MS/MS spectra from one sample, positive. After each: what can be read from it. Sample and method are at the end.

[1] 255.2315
69.0699/999 [C5H9+];57.0701/922 [C4H9+];55.0545/835 [C4H7+];83.0854/735 [C6H11+];81.0699/685 [C6H9+];
219.2104/596 [C16H27+];95.0854/576 [C7H11+];97.1011/525 [C7H13+];93.0698/449 [C7H9+];135.1167/443 [C10H15+];
67.0543/429 [C5H7+];121.1011/379 [C9H13+];71.0855/375 [C5H11+];109.1009/371 [C8H13+];107.0853/365 [C8H11+];
149.1324/349;79.0542/332 [C6H7+];237.2207/327 [C16H29O+];85.1011/277 [C6H13+];255.2298/266 [C16H31O2+ precursor];
97.0647/245 [C6H9O+];73.0283/222 [C3H5O2+];111.0802/215 [C7H11O+];130.1590/184;163.1476/181;
153.1272/170 [C10H17O+];111.1167/162 [C8H15+];139.1117/160 [C9H15O+];123.1168/158 [C9H15+];137.1324/130 [C10H17+];
167.1432/116 [C11H19O+];91.0540/115 [C7H7+];125.0962/112 [C8H13O+];55.0180/105 [C3H3O+];83.0488/95 [C5H7O+];
181.1583/90 [C12H21O+]
Best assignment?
Ion formula C16H31O2+; adduct and structure open. Estimated probability 1.00. Observed at 1.5 min.

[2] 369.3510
369.3507/999 [C27H45+ precursor];95.0854/545 [C7H11+];147.1167/498 [C11H15+];81.0698/452 [C6H9+];161.1321/363 [C12H17+];
109.1011/339 [C8H13+];135.1167/289 [C10H15+];105.0697/288 [C8H9+];67.0543/235 [C5H7+];83.0855/205 [C6H11+];
69.0700/203 [C5H9+];93.0697/194 [C7H9+];175.1478/182 [C13H19+];119.0856/172 [C9H11+];57.0701/155 [C4H9+];
91.0542/150 [C7H7+];55.0545/148 [C4H7+];133.1011/147 [C10H13+];107.0854/139 [C8H11+];123.1164/131 [C9H15+];
121.1012/128 [C9H13+];79.0543/128 [C6H7+];97.1012/124 [C7H13+];149.1326/123 [C11H17+];215.1788/110 [C16H23+];
71.0854/109 [C5H11+];189.1636/89 [C14H21+];203.1789/88 [C15H23+];233.2255/80 [C17H29+];111.1166/71 [C8H15+];
159.1164/66 [C12H15+];243.2104/43 [C18H27+];201.1634/38 [C15H21+];259.2427/35;163.1478/33 [C12H19+];
287.2722/32 [C21H35+]
What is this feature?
Ion formula C27H45+; adduct and structure open. Estimated probability 1.00. Observed at 1.5 min.

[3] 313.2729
313.2732/999 [C19H37O3+ precursor];57.0702/499 [C4H9+];71.0855/443 [C5H11+];95.0853/440 [C7H11+];81.0698/346 [C6H9+];
67.0543/228 [C5H7+];109.1011/214 [C8H13+];69.0699/200 [C5H9+];83.0853/160 [C6H11+];93.0697/159 [C7H9+];
97.1011/152 [C7H13+];57.0337/149 [C3H5O+];85.1011/130 [C6H13+];55.0545/81 [C4H7+];91.0540/75 [C7H7+];
284.9744/69;107.0855/63 [C8H11+];239.2379/59;123.1165/54 [C9H15+];149.0118/54;
228.9491/53;302.9882/50;284.9415/48;190.9331/48;79.0542/47 [C6H7+];
295.2267/47;121.1009/46 [C9H13+];56.9649/38;89.0587/37;246.0037/36;
274.8806/35;119.0859/34 [C9H11+];71.9187/34;309.2748/34
Identity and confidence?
Ion formula C19H37O3+; adduct and structure open. Estimated probability 1.00. Observed at 1.5 min.

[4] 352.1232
274.0919/999 [C11H16NO7+];121.0282/553 [C7H5O2+];179.0336/235 [C9H7O4+];167.0338/235 [C8H7O4+];197.0443/227;
334.1125/213 [C13H20NO9+];60.0446/203 [C2H6NO+];151.0388/202 [C8H7O3+];123.0439/142 [C7H7O2+];150.0545/140 [C8H8NO2+];
112.0390/129 [C5H6NO2+];196.0603/128;214.0705/115 [C9H12NO5+];316.1016/113 [C13H18NO8+];256.0812/110 [C11H14NO6+];
84.0442/109 [C4H6NO+];232.0816/104 [C9H14NO6+];95.0490/100 [C6H7O+];178.0496/97 [C9H8NO3+];154.0495/94 [C7H8NO3+];
122.0598/92 [C7H8NO+];136.0392/91 [C7H6NO2+];68.0495/84 [C4H6N+];81.0334/75 [C5H5O+];110.0600/70 [C6H8NO+];
96.0441/69 [C5H6NO+];215.0553/65 [C9H11O6+];98.0599/64 [C5H8NO+];103.0387/63 [C4H7O3+];138.0549/62 [C7H8NO2+];
85.0283/60 [C4H5O2+];130.0495/60 [C5H8NO3+];120.0441/56 [C7H6NO+];67.0541/56 [C5H7+];292.1024/55 [C11H18NO8+];
172.0601/55 [C7H10NO4+]
Identity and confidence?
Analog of Aceneuramic acid (CC(=O)NC(C(O)CC(=O)C(=O)O)C(O)C(O)C(O)CO); mass difference +42.0106, +C2H2O. Ion C13H22NO10+, neutral C13H21NO10. Reads as an acetyl group added. Observed at 1.6 min.

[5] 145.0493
99.0440/999 [C5H7O2+];71.0492/381 [C4H7O+];122.0192/286;116.9662/230;127.0388/225 [C6H7O3+];
145.0496/190 [C6H9O4+ precursor];81.0335/125 [C5H5O+];85.0283/116 [C4H5O2+];84.9597/77;97.0074/75;
53.0388/74 [C4H5+];121.9660/63;80.9449/53;57.0337/49 [C3H5O+]
Best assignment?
Ion formula C6H9O4+; adduct and structure open. Estimated probability 1.00. Observed at 1.6 min.

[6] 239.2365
57.0701/999 [C4H9+];95.0854/786 [C7H11+];81.0698/636 [C6H9+];67.0543/519 [C5H7+];89.0596/422;
71.0855/412 [C5H11+];55.0545/335 [C4H7+];109.1014/311 [C8H13+];69.0699/307 [C5H9+];83.0853/271 [C6H11+];
164.9841/262;79.0542/231 [C6H7+];85.1011/206 [C6H13+];133.0857/188;97.1011/182 [C7H13+];
105.0699/155;177.0115/153;93.0697/130 [C7H9+];123.1165/74 [C9H15+];61.0107/71;
179.0073/66;116.9646/62;71.0492/56 [C4H7O+];119.0857/55;85.0648/53 [C5H9O+];
56.9650/52;239.2369/51 [C16H31O+ precursor];200.9185/50;91.0541/50;121.1009/47 [C9H13+];
107.0854/46 [C8H11+];63.0067/46;84.9599/45;83.0490/43 [C5H7O+];82.0649/41;
70.0652/41
What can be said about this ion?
Ion formula C16H31O+; adduct and structure open. Estimated probability 1.00. Observed at 1.6 min.
Possible structures for C16H30O [M+H]+ (probability): hexadec-1-yn-3-ol, C#CC(O)CCCCCCCCCCCCC (7%) | hexadec-1-en-5-one, C=CCCC(=O)CCCCCCCCCCC (4%) | other (89%)

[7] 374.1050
374.1048/999 [C13H21NNaO10+ precursor];356.0947/675 [C13H19NNaO9+];296.0739/258 [C11H15NNaO7+];314.0849/176 [C11H17NNaO8+];252.0835/77 [C10H15NNaO5+];
253.0681/63 [C10H14NaO6+];356.0269/34;270.0939/33 [C10H17NNaO6+]
What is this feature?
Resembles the [M+Na]+ spectrum of N-acetylneuraminate (CC(=O)NC1C(O)CC(O)(C(=O)O)OC1C(O)C(O)CO, m/z 332.0952); the precursor differs by +C2H2O. Ion C13H21NNaO10+, neutral C13H21NO10. The scaffold is a hypothesis. Observed at 1.6 min.

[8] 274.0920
121.0283/999 [C7H5O2+];274.0918/574 [C11H16NO7+ precursor];167.0338/383 [C8H7O4+];197.0444/318 [C9H9O5+];60.0446/217 [C2H6NO+];
151.0389/192 [C8H7O3+];179.0337/144 [C9H7O4+];150.0548/132 [C8H8NO2+];110.0601/126 [C6H8NO+];120.0441/117 [C7H6NO+];
196.0605/112 [C9H10NO4+];95.0488/111 [C6H7O+];96.0443/107 [C5H6NO+];123.0440/107 [C7H7O2+];122.0598/105 [C7H8NO+];
232.0815/99 [C9H14NO6+];256.0815/99 [C11H14NO6+];138.0549/90 [C7H8NO2+];214.0715/89 [C9H12NO5+];67.0543/85 [C5H7+];
172.0601/82 [C7H10NO4+];178.0499/80 [C9H8NO3+];166.0495/79 [C8H8NO3+];82.0648/77 [C5H8N+];98.0599/72 [C5H8NO+];
68.0494/71 [C4H6N+];194.9435/66;136.0390/65 [C7H6NO2+];81.0333/64 [C5H5O+];55.0181/64 [C3H3O+];
106.0649/62 [C7H8N+];125.0232/62 [C6H5O3+];215.0544/61 [C9H11O6+];124.0755/60 [C7H10NO+];132.0444/58 [C8H6NO+];
84.0441/57 [C4H6NO+]
Identity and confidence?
Ion formula C11H16NO7+; adduct and structure open. Estimated probability 1.00. Observed at 1.6 min.

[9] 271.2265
57.0701/999 [C4H9+];81.0699/891 [C6H9+];95.0856/889 [C7H11+];67.0543/684 [C5H7+];69.0699/682 [C5H9+];
109.1012/550 [C8H13+];83.0854/499 [C6H11+];55.0545/436 [C4H7+];271.2267/416 [C16H31O3+ precursor];217.1952/388;
97.1011/364 [C7H13+];71.0854/285 [C5H11+];147.1165/220;235.2052/213;71.0489/212 [C4H7O+];
85.1009/208 [C6H13+];253.2169/208;121.1010/207 [C9H13+];79.0541/203 [C6H7+];133.1009/198 [C10H13+];
93.0697/186 [C7H9+];123.1167/181 [C9H15+];111.1168/116 [C8H15+];135.1165/113 [C10H15+];156.0113/112;
103.0753/99;107.0856/99 [C8H11+];151.1115/98;57.0337/95 [C3H5O+];207.2114/94;
113.0957/87;225.2201/81;105.0697/80 [C8H9+];119.0852/78;161.1330/71;
137.1326/68 [C10H17+]
Best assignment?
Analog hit: MG 18:1 | [M+H-H2O]+ | delta -68.0626 | -C5H8. That gives C16H31O3+. The scaffold is a hypothesis. Observed at 1.6 min.

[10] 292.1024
121.0282/999 [C7H5O2+];274.0916/737 [C11H16NO7+];167.0334/422 [C8H7O4+];292.1019/389 [C11H18NO8+ precursor];197.0437/252 [C9H9O5+];
60.0445/226 [C2H6NO+];232.0812/219 [C9H14NO6+];112.0392/198 [C5H6NO2+];123.0437/177 [C7H7O2+];154.0492/173 [C7H8NO3+];
179.0341/146 [C9H7O4+];96.0441/142 [C5H6NO+];196.0608/141 [C9H10NO4+];84.0441/129 [C4H6NO+];150.0549/128 [C8H8NO2+];
151.0393/128 [C8H7O3+];214.0710/127 [C9H12NO5+];110.0599/126 [C6H8NO+];126.0546/123 [C6H8NO2+];103.0387/121 [C4H7O3+];
82.0650/115 [C5H8N+];95.0492/115 [C6H7O+];68.0495/112 [C4H6N+];138.0547/71 [C7H8NO2+];122.0597/64 [C7H8NO+];
136.0390/64 [C7H6NO2+];67.0544/63 [C5H7+];215.0549/59 [C9H11O6+];85.0283/59 [C4H5O2+];125.0231/58 [C6H5O3+];
97.0285/53 [C5H5O2+];178.0501/52 [C9H8NO3+];94.0649/51 [C6H8N+];55.0180/49 [C3H3O+];256.0821/49 [C11H14NO6+];
120.0440/48 [C7H6NO+]
Identity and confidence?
Ion formula C11H18NO8+; adduct and structure open. Likely class: Organooxygen compounds. Estimated probability 1.00. Observed at 1.6 min.

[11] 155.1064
67.0543/999 [C5H7+];109.1011/370 [C8H13+];116.9660/248;125.0188/237;113.9636/223;
81.0698/211 [C6H9+];55.0545/190 [C4H7+];72.9371/183;95.0854/152 [C7H11+];142.9817/131;
80.9450/118;90.9476/86;70.0651/74;127.0863/73;137.0185/71;
109.0647/65 [C7H9O+];71.0491/64 [C4H7O+];91.0541/63 [C7H7+];83.0854/63 [C6H11+];95.0491/55 [C6H7O+];
57.0338/50 [C3H5O+];98.9554/48;131.9824/48;59.0493/47 [C3H7O+];79.0542/47 [C6H7+];
93.0698/46 [C7H9+];137.0594/46;57.0701/43 [C4H9+];84.0807/42;99.0031/42;
84.0443/41
Annotation?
Ion C9H15O2+, likely [M+H]+ of C9H14O2; structure open. Estimated probability 0.94. Observed at 1.6 min.
Possible structures for C9H14O2 [M+H]+ (probability): 2-nonen-4-olide, CCCCCC1C=CC(=O)O1 (12%) | other (88%)

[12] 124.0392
124.0392/999 [C6H6NO2+ precursor];96.0443/148 [C5H6NO+];80.0494/106 [C5H6N+];96.0523/20;81.0528/17;
112.0391/12;78.0336/11 [C5H4N+];68.0496/9 [C4H6N+]
Identity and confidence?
Ion formula C6H6NO2+; adduct and structure open. Estimated probability 1.00. Observed at 1.6 min.

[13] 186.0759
126.0549/999 [C6H8NO2+];84.0443/759 [C4H6NO+];140.0703/517 [C7H10NO2+];144.0653/448 [C6H10NO3+];98.0598/362 [C5H8NO+];
186.0756/353 [C8H12NO4+ precursor];70.0652/279 [C4H8N+];140.1070/244;168.0648/243 [C8H10NO3+];138.0549/236 [C7H8NO2+];
112.0755/223 [C6H10NO+];84.0807/211 [C5H10N+];84.9596/193;168.1016/193;141.0659/182;
69.0699/170 [C5H9+];140.1431/162;96.0443/156 [C5H6NO+];60.0446/151 [C2H6NO+];81.0699/150 [C6H9+];
85.0283/141 [C4H5O2+];55.0545/133 [C4H7+];114.0549/128 [C5H8NO2+];113.9634/126;97.0284/121 [C5H5O2+];
69.0335/121 [C4H5O+];86.0600/118 [C4H8NO+];95.0853/114 [C7H11+];169.0605/72;68.0497/66 [C4H6N+];
98.9752/65;113.0710/65;56.9651/64;127.0389/64 [C6H7O3+];80.0494/62 [C5H6N+];
72.0807/61 [C4H10N+]
What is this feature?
Ion formula C8H12NO4+; adduct and structure open. Estimated probability 1.00. Observed at 1.7 min.
Possible structures (probability): CC(=O)NC1C2OCC(O2)C(O)C1O as [M+H-H2O]+ (8%) | N-Acetyl-D-Mannosamine, CC(=O)NC(C=O)C(O)C(O)C(O)CO as [M+H-2H2O]+ (3%) | other (89%)

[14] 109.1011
67.0543/999 [C5H7+];109.1011/585 [C8H13+ precursor];81.0335/344;81.0698/296 [C6H9+];53.0389/170 [C4H5+];
90.9032/92;79.0542/83 [C6H7+];55.0545/74 [C4H7+];82.0651/52;107.0856/42
What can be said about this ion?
Ion formula C8H13+; adduct and structure open. Estimated probability 1.00. May be an in-source fragment of scan 9. Observed at 1.7 min.

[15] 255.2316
69.0699/999 [C5H9+];57.0702/908 [C4H9+];55.0546/732 [C4H7+];83.0855/722 [C6H11+];81.0698/591 [C6H9+];
219.2108/552 [C16H27+];95.0855/539 [C7H11+];67.0544/443 [C5H7+];97.1012/425 [C7H13+];71.0856/414 [C5H11+];
121.1010/397 [C9H13+];107.0856/364 [C8H11+];93.0699/351 [C7H9+];237.2207/341 [C16H29O+];135.1168/336 [C10H15+];
109.1011/319 [C8H13+];97.0648/262 [C6H9O+];149.1324/255;255.2304/235 [C16H31O2+ precursor];79.0543/229 [C6H7+];
85.1011/229 [C6H13+];163.1478/206;139.1120/182 [C9H15O+];123.1167/175 [C9H15+];111.0805/162 [C7H11O+];
125.0961/155 [C8H13O+];130.1591/134;73.0284/132 [C3H5O2+];111.1171/101 [C8H15+];153.1272/101 [C10H17O+];
167.1433/100 [C11H19O+];213.9224/96;137.1322/92 [C10H17+];115.0755/91 [C6H11O2+];181.1589/90 [C12H21O+];
55.0181/56 [C3H3O+]
What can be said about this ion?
Ion formula C16H31O2+; adduct and structure open. Estimated probability 1.00. Observed at 1.7 min.

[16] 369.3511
369.3511/999 [C27H45+ precursor];147.1167/471 [C11H15+];95.0855/446 [C7H11+];81.0698/396 [C6H9+];109.1010/360 [C8H13+];
161.1322/335 [C12H17+];135.1168/320 [C10H15+];105.0699/260 [C8H9+];93.0698/219 [C7H9+];119.0857/189 [C9H11+];
107.0855/181 [C8H11+];83.0856/180 [C6H11+];67.0543/179 [C5H7+];69.0700/172 [C5H9+];133.1009/170 [C10H13+];
57.0702/141 [C4H9+];175.1483/133 [C13H19+];121.1008/126 [C9H13+];71.0855/126 [C5H11+];55.0545/126 [C4H7+];
123.1166/122 [C9H15+];97.1010/115 [C7H13+];79.0542/95 [C6H7+];149.1326/83 [C11H17+];215.1795/80 [C16H23+];
91.0541/80 [C7H7+];243.2103/73 [C18H27+];189.1634/71 [C14H21+];159.1166/67 [C12H15+];163.1486/39 [C12H19+];
203.1788/35 [C15H23+];85.1011/33 [C6H13+];201.1646/32;111.1164/29 [C8H15+];219.2101/29 [C16H27+];
145.1014/26 [C11H13+]
Which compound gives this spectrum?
Ion formula C27H45+; adduct and structure open. Estimated probability 1.00. Observed at 1.7 min.

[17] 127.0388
127.0388/999 [C6H7O3+ precursor];109.0283/110 [C6H5O2+];116.9661/89;81.0335/75 [C5H5O+];110.0235/61;
81.0699/42;71.0491/41 [C4H7O+];53.0389/37 [C4H5+];55.0181/32 [C3H3O+];80.9450/31;
84.0443/24;84.9596/22;67.0543/20;99.0441/18 [C5H7O2+];81.0446/16;
82.0285/16;98.9555/15;56.0497/15;85.0281/12 [C4H5O2+];57.0338/12 [C3H5O+];
79.0541/12;99.0030/12;55.0544/12 [C4H7+];67.9349/10;85.0647/10;
99.0552/10;69.0334/10 [C4H5O+];84.0805/10;54.0340/9;99.0915/9;
82.0649/8;109.0645/8;85.9632/6
What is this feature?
Ion formula C6H7O3+; adduct and structure open. Estimated probability 1.00. Observed at 1.7 min.

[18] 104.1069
104.1069/999 [C5H14NO+ precursor];60.0810/259 [C3H10N+];58.0654/168 [C3H8N+];86.0963/21 [C5H12N+];86.0599/20;
87.0440/17;58.0289/13;76.0261/12
Identity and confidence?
Ion formula C5H14NO+; adduct and structure open. Estimated probability 1.00. Observed at 1.7 min.

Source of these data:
MS platform: Q Exactive
This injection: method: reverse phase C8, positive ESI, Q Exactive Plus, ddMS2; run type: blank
Project: Mice GIMap Large-Intestine Positive
MassIVE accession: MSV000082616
